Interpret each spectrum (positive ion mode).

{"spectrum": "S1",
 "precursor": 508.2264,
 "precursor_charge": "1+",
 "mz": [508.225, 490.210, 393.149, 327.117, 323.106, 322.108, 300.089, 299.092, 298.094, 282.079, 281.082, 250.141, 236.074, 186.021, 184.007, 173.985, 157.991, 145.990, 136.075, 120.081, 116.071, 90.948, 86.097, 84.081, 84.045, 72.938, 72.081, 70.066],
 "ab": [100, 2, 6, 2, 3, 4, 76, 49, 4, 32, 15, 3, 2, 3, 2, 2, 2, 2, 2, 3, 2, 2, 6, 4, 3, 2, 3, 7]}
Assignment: Not annotated. tR 569 s.

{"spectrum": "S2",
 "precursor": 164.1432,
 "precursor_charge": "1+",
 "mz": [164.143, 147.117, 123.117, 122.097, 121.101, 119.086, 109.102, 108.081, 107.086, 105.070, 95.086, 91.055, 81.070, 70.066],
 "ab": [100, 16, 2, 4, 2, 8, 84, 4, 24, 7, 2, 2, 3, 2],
 "label": ["precursor", "C11H15+", "", "C8H12N+", "", "C9H11+", "C8H13+", "C7H10N+", "C8H11+", "C8H9+", "", "", "", ""]}
Assignment: The ion is C11H18N+. Estimated probability 0.99. tR 569 s.

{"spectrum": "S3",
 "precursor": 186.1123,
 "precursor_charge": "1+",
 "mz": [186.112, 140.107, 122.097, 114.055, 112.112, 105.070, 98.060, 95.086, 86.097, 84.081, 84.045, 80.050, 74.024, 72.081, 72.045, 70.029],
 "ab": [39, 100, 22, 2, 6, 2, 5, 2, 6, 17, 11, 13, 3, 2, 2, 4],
 "label": ["precursor", "C8H14NO+", "C8H12N+", "", "C7H14N+", "", "C5H8NO+", "", "C5H12N+", "C5H10N+", "C4H6NO+", "C5H6N+", "", "", "", ""]}
Assignment: The ion is C9H16NO3+. Likely class: Carboxylic acids and derivatives. Estimated probability 1.00. tR 570 s.

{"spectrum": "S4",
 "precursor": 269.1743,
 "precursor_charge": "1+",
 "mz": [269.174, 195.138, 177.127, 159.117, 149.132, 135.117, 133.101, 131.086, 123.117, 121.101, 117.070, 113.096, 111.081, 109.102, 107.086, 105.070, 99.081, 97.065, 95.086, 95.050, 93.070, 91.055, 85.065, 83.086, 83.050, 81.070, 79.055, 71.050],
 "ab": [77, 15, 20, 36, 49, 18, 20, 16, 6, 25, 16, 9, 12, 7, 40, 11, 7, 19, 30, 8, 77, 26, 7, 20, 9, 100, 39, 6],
 "label": ["precursor", "C12H19O2+", "C12H17O+", "C12H15+", "C11H17+", "C10H15+", "C10H13+", "C10H11+", "C9H15+", "C9H13+", "C9H9+", "C7H13O+", "C7H11O+", "C8H13+", "C8H11+", "C8H9+", "C6H11O+", "C6H9O+", "C7H11+", "C6H7O+", "C7H9+", "C7H7+", "C5H9O+", "C6H11+", "C5H7O+", "C6H9+", "C6H7+", "C4H7O+"]}
Assignment: The ion is C15H25O4+. Estimated probability 1.00. tR 572 s.

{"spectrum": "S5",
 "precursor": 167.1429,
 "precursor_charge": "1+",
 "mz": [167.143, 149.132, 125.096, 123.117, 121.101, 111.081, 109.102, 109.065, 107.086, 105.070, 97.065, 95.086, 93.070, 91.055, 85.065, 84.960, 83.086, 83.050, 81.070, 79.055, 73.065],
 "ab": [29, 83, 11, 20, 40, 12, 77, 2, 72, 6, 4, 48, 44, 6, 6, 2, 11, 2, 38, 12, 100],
 "label": ["precursor", "C11H17+", "C8H13O+", "C9H15+", "C9H13+", "C7H11O+", "C8H13+", "", "C8H11+", "C8H9+", "C6H9O+", "C7H11+", "C7H9+", "C7H7+", "C5H9O+", "", "C6H11+", "", "C6H9+", "C6H7+", "C4H9O+"]}
Assignment: The ion is C11H19O+. Estimated probability 1.00. tR 576 s.

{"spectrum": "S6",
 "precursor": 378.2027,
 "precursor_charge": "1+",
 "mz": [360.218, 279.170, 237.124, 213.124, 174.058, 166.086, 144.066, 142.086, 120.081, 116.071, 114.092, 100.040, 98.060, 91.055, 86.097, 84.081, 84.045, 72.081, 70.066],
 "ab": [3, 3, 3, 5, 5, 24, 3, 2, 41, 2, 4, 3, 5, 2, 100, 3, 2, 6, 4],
 "label": ["", "", "", "C10H17N2O3+", "", "C9H12NO2+", "", "", "C8H10N+", "", "C6H12NO+", "", "C5H8NO+", "", "C5H12N+", "", "", "C4H10N+", "C4H8N+"]}
Assignment: C19H28N3O5+; most likely C19H27N3O5 as [M+H]+. No structure assigned. Estimated probability 0.97. tR 586 s.

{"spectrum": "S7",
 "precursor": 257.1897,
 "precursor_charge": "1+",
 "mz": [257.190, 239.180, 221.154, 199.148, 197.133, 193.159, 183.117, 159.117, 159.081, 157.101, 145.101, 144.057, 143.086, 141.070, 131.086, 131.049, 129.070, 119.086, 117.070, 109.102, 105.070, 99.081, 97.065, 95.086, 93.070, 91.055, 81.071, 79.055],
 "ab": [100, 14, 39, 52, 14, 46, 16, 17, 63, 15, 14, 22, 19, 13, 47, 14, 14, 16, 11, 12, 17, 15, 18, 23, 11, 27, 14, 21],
 "label": ["precursor", "C18H23+", "", "C15H19+", "C15H17+", "C13H21O+", "C14H15+", "C12H15+", "C11H11O+", "C12H13+", "C11H13+", "C10H8O+•", "C11H11+", "C11H9+", "C10H11+", "C9H7O+", "C10H9+", "C9H11+", "C9H9+", "C8H13+", "C8H9+", "C6H11O+", "C6H9O+", "C7H11+", "C7H9+", "C7H7+", "C6H9+", "C6H7+"]}
Assignment: The ion is C18H25O+. Another ion of the same compound would help confirm this. Estimated probability 0.90. tR 596 s.

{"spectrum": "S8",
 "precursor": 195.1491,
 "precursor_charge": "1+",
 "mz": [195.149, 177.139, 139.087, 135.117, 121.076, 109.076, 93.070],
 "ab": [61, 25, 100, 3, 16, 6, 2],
 "label": ["precursor", "C11H17N2+", "C7H11N2O+", "", "C7H9N2+", "C6H9N2+", ""]}
Assignment: The ion is C11H19N2O+. Likely class: Diazines. Estimated probability 1.00. tR 598 s.

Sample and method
Source: Streptomyces clavuligerus
Acquired on: Q Exactive
Sample: genotype: nocE overexpression; extract: methanol
Study: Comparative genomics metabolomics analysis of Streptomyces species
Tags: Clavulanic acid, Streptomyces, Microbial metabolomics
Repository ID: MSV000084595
